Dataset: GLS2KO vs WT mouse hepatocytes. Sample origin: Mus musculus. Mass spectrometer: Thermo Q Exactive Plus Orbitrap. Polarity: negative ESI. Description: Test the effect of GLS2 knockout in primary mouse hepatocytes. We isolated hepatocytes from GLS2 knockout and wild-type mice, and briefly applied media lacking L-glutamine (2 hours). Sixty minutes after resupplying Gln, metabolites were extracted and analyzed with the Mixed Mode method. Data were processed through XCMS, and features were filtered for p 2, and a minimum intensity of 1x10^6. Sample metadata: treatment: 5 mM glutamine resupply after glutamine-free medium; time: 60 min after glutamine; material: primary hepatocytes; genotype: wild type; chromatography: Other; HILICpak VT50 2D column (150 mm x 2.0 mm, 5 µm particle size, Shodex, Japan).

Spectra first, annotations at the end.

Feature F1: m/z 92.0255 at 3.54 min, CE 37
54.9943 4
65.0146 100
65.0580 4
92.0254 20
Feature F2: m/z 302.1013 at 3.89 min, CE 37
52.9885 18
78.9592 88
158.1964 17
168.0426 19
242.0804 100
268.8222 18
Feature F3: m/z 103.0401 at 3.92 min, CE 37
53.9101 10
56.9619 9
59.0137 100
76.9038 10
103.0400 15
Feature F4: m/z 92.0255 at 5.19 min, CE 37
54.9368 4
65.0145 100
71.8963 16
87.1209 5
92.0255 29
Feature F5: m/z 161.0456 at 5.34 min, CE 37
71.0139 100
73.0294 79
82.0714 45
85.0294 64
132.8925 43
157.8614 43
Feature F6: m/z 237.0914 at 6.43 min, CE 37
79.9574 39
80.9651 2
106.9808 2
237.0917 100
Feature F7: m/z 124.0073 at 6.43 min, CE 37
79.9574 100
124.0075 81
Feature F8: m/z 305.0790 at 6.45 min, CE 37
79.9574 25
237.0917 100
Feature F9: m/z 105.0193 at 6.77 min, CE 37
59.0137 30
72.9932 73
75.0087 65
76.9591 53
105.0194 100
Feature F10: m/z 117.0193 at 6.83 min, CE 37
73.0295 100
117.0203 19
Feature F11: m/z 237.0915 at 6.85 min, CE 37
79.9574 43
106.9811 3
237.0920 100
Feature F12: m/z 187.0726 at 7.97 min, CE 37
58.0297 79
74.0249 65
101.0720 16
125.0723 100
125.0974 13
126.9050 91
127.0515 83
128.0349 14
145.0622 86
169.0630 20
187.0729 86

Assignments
F1 (92.0255): C4H2N3-; most likely C4H3N3 as [M-H]-. No structure assigned. (p = 0.91).
Structure candidates for C4H3N3 [M-H]-, most likely first: 2-(aminomethylidene)propanedinitrile, N#CC(C#N)=CN (0.26) | 1H-pyrazole-3-carbonitrile, N#Cc1cc[nH]n1 (0.04) | not listed (0.70)
Annotated peaks: 65.0146 = C3HN2- (loss of HCN) | 92.0254 = C4H2N3- (precursor)
F2 (302.1013): The ion is C9H21NO8P-. Likely class: Organic phosphoric acids and derivatives. (p = 1.00).
Structure candidates, most likely first: Glycero-3-phosphocholine, C[N+](C)(C)CCOP(=O)([O-])OCC(O)CO as [M+HCOO]- (0.28) | CN(C)CCOP(=O)(O)OCC(O)CO as [M+CH3COO]- (0.09) | beta-glycerylphosphocholine, C[N+](C)(C)CCOP(=O)([O-])OC(CO)CO as [M+HCOO]- (0.05) | not listed (0.58)
Annotated peaks: 78.9592 = O3P- | 168.0426 = C4H11NO4P- | 242.0804 = C7H17NO6P- (loss of C2H4O2)
F3 (103.0401): The ion is C4H7O3-.
Annotated peaks: 59.0137 = C2H3O2- (loss of C2H4O) | 103.0400 = C4H7O3- (precursor)
F4 (92.0255): The ion is C4H2N3-. May be an in-source fragment. (p = 0.99).
Annotated peaks: 65.0145 = C3HN2- (loss of HCN) | 92.0255 = C4H2N3- (precursor)
F5 (161.0456): The ion is C6H9O5-.
Annotated peaks: 71.0139 = C3H3O2- (loss of C3H6O3) | 73.0294 = C3H5O2- (loss of C3H4O3) | 85.0294 = C4H5O2- (loss of C2H4O3)
F6 (237.0914): C8H18N2O4S, seen as [M-H]-; assigned to 4-(2-Hydroxyethyl)-1-piperazineethanesulfonic acid, O=S(=O)(O)CCN1CCN(CCO)CC1.
Structure candidates for C8H18N2O4S [M-H]-, most likely first: 4-(2-Hydroxyethyl)-1-piperazineethanesulfonic acid, O=S(=O)(O)CCN1CCN(CCO)CC1 (0.94) | not listed (0.06)
Annotated peaks: 80.9651 = HO3S- | 106.9808 = C2H3O3S- | 237.0917 = C8H17N2O4S- (precursor)
F7 (124.0073): C2H7NO3S, seen as [M-H]-; assigned to Taurine, NCCS(=O)(=O)O. Likely class: Organic sulfonic acids and derivatives.
Structure candidates for C2H7NO3S [M-H]-, most likely first: Taurine, NCCS(=O)(=O)O (0.97) | not listed (0.03)
F8 (305.0790): C8H18N2O4S, seen as [M-H+HCOONa]-; assigned to 4-(2-Hydroxyethyl)-1-piperazineethanesulfonic acid, O=S(=O)(O)CCN1CCN(CCO)CC1. This ion alone may not settle the call. (p = 0.90).
Annotated peaks: 237.0917 = C8H17N2O4S- (loss of CHNaO2)
F9 (105.0193): The ion is C3H5O4-. (p = 1.00).
Annotated peaks: 59.0137 = C2H3O2- (loss of CH2O2) | 72.9932 = C2HO3- (loss of CH4O) | 75.0087 = C2H3O3- (loss of CH2O) | 105.0194 = C3H5O4- (precursor)
F10 (117.0193): C4H5O4-; most likely C4H6O4 as [M-H]-. No structure assigned. (p = 0.90).
Structure candidates for C4H6O4 [M-H]-, most likely first: Succinic acid, O=C(O)CCC(=O)O (0.36) | Methylmalonic acid, CC(C(=O)O)C(=O)O (0.04) | CC(O)C(=O)C(=O)O (0.04) | not listed (0.56)
Annotated peaks: 73.0295 = C3H5O2- (loss of CO2) | 117.0203 = C4H5O4- (precursor)
F11 (237.0915): C8H18N2O4S, seen as [M-H]-; assigned to 4-(2-Hydroxyethyl)-1-piperazineethanesulfonic acid, O=S(=O)(O)CCN1CCN(CCO)CC1. Likely class: Diazinanes. (p = 0.94).
Structure candidates for C8H18N2O4S [M-H]-, most likely first: 4-(2-Hydroxyethyl)-1-piperazineethanesulfonic acid, O=S(=O)(O)CCN1CCN(CCO)CC1 (0.94) | not listed (0.06)
Annotated peaks: 106.9811 = C2H3O3S- | 237.0920 = C8H17N2O4S- (precursor)
F12 (187.0726): The ion is C7H11N2O4-.
Annotated peaks: 58.0297 = C2H4NO- | 74.0249 = C2H4NO2- | 101.0720 = C4H9N2O- (loss of C3H2O3) | 125.0723 = C6H9N2O- (loss of CH2O3) | 127.0515 = C5H7N2O2- (loss of C2H4O2) | 128.0349 = C5H6NO3- (loss of C2H5NO) | 145.0622 = C5H9N2O3- (loss of C2H2O) | 187.0729 = C7H11N2O4- (precursor)
